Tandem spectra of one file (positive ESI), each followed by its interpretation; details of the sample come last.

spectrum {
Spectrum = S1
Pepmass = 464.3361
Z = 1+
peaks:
149.0955/253 = C10H13O+
190.1221/248 = C12H16NO+
191.1062/444 = C12H15O2+
232.1325/249 = C14H18NO2+
250.1431/1000 = C14H20NO3+
251.1467/181
278.1411/131
306.2068/110 = C18H28NO3+ loss of C9H18O2
352.2107/126 = C19H30NO5+ loss of C8H16
464.3373/104 = precursor
}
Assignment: Composition C27H46NO5+; not identified further. Estimated probability 0.92. RT = 7.9 min

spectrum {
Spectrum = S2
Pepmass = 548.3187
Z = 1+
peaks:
188.1423/143 = C13H18N+
207.1381/224 = C13H19O2+
234.1480/623 = C14H20NO2+
235.1512/140
252.1579/397
312.1831/144
376.1737/214 = C18H27NNaO6+ loss of C10H20O2
436.1948/112 = C20H31NNaO8+ loss of C8H16
488.2967/473 = C26H43NNaO6+ loss of C2H4O2
548.3157/1000 = precursor
}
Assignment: Ion C28H47NNaO8+, likely [M+Na]+ of C28H47NO8; structure open. Class: Carboxylic acids and derivatives. Estimated probability 0.96. RT = 6.9 min

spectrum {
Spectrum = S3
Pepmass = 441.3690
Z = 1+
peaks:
95.0862/155 = C7H11+
109.1027/127
135.1165/228 = C10H15+
147.1180/124
161.1332/154 = C12H17+
175.1480/142 = C13H19+
177.1629/221 = C13H21+
203.1796/132 = C15H23+
219.1753/1000 = C15H23O+
259.2424/189 = C19H31+ loss of C11H18O2
}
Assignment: Ion C30H49O2+, likely [M+H]+ of C30H48O2; structure open. Estimated probability 0.96. RT = 7.6 min

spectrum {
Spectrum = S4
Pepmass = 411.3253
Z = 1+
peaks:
149.0595/58 = C9H9O2+
173.0957/1000 = C12H13O+
174.0998/140
175.1108/257 = C12H15O+
191.1062/972 = C12H15O2+
192.1102/129
213.1264/57 = C15H17O+ loss of C13H26O
215.1425/81 = C15H19O+ loss of C13H24O
393.3165/120 = C28H41O+ loss of H2O
411.3230/81 = precursor
}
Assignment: Composition C28H43O2+; not identified further. Class: Steroids and steroid derivatives. Estimated probability 1.00. RT = 7.7 min

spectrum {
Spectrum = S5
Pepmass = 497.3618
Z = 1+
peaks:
165.0900/62 = C10H13O2+
177.1630/59 = C13H21+
189.1626/54
201.1280/58 = C14H17O+
215.1411/49
217.1570/50
421.3427/51
437.3399/1000 = C30H45O2+ loss of C2H4O2
438.3440/275
439.3547/77 = C30H47O2+ loss of C2H2O2
}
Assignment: Composition C32H49O4+; not identified further. Estimated probability 0.98. RT = 8.0 min

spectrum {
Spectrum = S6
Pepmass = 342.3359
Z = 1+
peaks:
105.0711/63
109.1026/99
123.1130/75
136.1010/66
175.0390/64
187.1468/102
205.1960/61
324.3262/1000 = C21H42NO+ loss of H2O
325.3298/310
342.3359/71 = precursor
}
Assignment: Composition C21H44NO2+; not identified further. Estimated probability 0.98. RT = 7.7 min

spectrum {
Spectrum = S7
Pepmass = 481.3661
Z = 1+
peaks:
119.0873/74
135.1173/154 = C10H15+
149.1323/120 = C11H17+
159.0810/123 = C11H11O+
189.1651/331
199.1511/79
217.1594/960 = C15H21O+
218.1650/146
440.3618/74
481.3667/1000 = precursor
}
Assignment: Composition C32H49O3+; not identified further. Estimated probability 0.93. RT = 7.9 min

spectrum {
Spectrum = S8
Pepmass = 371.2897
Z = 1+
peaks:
109.1009/155 = C8H13+
136.1114/1000 = C9H14N+
137.0953/161 = C9H13O+
137.1133/87
154.1249/96
155.1069/346 = C9H15O2+
164.1060/340 = C10H14NO+
182.1174/562 = C10H16NO2+ loss of C10H23NO2
200.1274/581 = C10H18NO3+ loss of C10H21NO
201.1299/79
}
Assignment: Ion C20H39N2O4+, likely [M+NH4]+ of C20H35NO4; structure open. Class: Fatty Acyls. Estimated probability 0.95. RT = 6.9 min

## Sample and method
Organism or sample type: Atta texana
Acquired on: maXis
Study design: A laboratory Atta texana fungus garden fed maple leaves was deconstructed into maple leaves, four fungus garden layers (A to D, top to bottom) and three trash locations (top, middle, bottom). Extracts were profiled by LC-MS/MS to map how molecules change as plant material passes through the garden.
This injection: setting: fungus garden layer D; material: fungus garden; method: C18 reversed phase LC, maXis Q-TOF, ESI positive; extract: dichloromethane-methanol (2:1)
Study: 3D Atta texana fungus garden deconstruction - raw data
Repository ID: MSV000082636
